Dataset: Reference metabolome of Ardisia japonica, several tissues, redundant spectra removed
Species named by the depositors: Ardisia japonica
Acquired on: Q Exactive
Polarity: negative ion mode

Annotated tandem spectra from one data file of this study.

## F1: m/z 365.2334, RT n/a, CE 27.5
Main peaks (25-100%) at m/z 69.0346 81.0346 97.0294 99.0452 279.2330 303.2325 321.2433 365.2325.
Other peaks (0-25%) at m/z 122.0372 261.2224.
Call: Composition C21H33O5-; not identified further. Estimated probability 1.00.
Assigned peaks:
  365.2325 = C21H33O5- precursor
  321.2433 = C20H33O3-
  303.2325 = C20H31O2-
  279.2330 = C18H31O2-
  261.2224 = C18H29O-
  122.0372 = C7H6O2-•
  99.0452 = C5H7O2-
  97.0294 = C5H5O2-
  81.0346 = C5H5O-
  69.0346 = C4H5O-

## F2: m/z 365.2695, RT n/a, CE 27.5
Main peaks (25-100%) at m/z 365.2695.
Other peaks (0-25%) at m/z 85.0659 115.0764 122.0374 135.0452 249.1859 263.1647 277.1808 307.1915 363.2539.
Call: C22H37O4-; most likely C22H38O4 as [M-H]-. No structure assigned. Estimated probability 0.96.
Assigned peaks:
  365.2695 = C22H37O4- precursor
  307.1915 = C18H27O4-
  277.1808 = C17H25O3-
  263.1647 = C16H23O3-
  249.1859 = C16H25O2-
  135.0452 = C8H7O2-
  122.0374 = C7H6O2-•
  115.0764 = C6H11O2-
  85.0659 = C5H9O-
Structure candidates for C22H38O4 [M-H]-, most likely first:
  CCCCC(O)C(O)CCCCCCCCCc1cc(O)cc(OC)c1 (in silico): 0.08
  CCCCC(O)C(O)CCCCCCCCCc1cc(O)c(C)c(O)c1 (in silico): 0.04
  something else: 0.88

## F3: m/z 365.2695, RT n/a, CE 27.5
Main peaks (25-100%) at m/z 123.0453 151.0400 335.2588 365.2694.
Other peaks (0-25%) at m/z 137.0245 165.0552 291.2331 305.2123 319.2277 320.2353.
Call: Composition C22H37O4-; not identified further. Estimated probability 0.99.
Assigned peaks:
  365.2694 = C22H37O4- precursor
  335.2588 = C21H35O3-
  320.2353 = C20H32O3-•
  319.2277 = C20H31O3-
  305.2123 = C19H29O3-
  291.2331 = C19H31O2-
  165.0552 = C9H9O3-
  151.0400 = C8H7O3-
  137.0245 = C7H5O3-
  123.0453 = C7H7O2-

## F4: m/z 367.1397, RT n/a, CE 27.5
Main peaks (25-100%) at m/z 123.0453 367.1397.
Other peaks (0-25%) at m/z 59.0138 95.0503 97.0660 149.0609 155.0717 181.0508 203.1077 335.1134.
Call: C18H23O8-; most likely C18H24O8 as [M-H]-. No structure assigned. Estimated probability 0.98.
Assigned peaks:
  367.1397 = C18H23O8- precursor
  335.1134 = C17H19O7-
  203.1077 = C13H15O2-
  181.0508 = C9H9O4-
  155.0717 = C8H11O3-
  149.0609 = C9H9O2-
  123.0453 = C7H7O2-
  97.0660 = C6H9O-
  95.0503 = C6H7O-
  59.0138 = C2H3O2-

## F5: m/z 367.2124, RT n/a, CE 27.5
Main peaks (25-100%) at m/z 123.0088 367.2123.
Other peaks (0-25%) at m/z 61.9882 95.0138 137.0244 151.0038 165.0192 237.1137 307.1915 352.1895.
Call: Composition C20H31O6-; not identified further. Estimated probability 1.00.
Assigned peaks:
  367.2123 = C20H31O6- precursor
  352.1895 = C19H28O6-•
  307.1915 = C18H27O4-
  237.1137 = C13H17O4-
  165.0192 = C8H5O4-
  137.0244 = C7H5O3-
  95.0138 = C5H3O2-
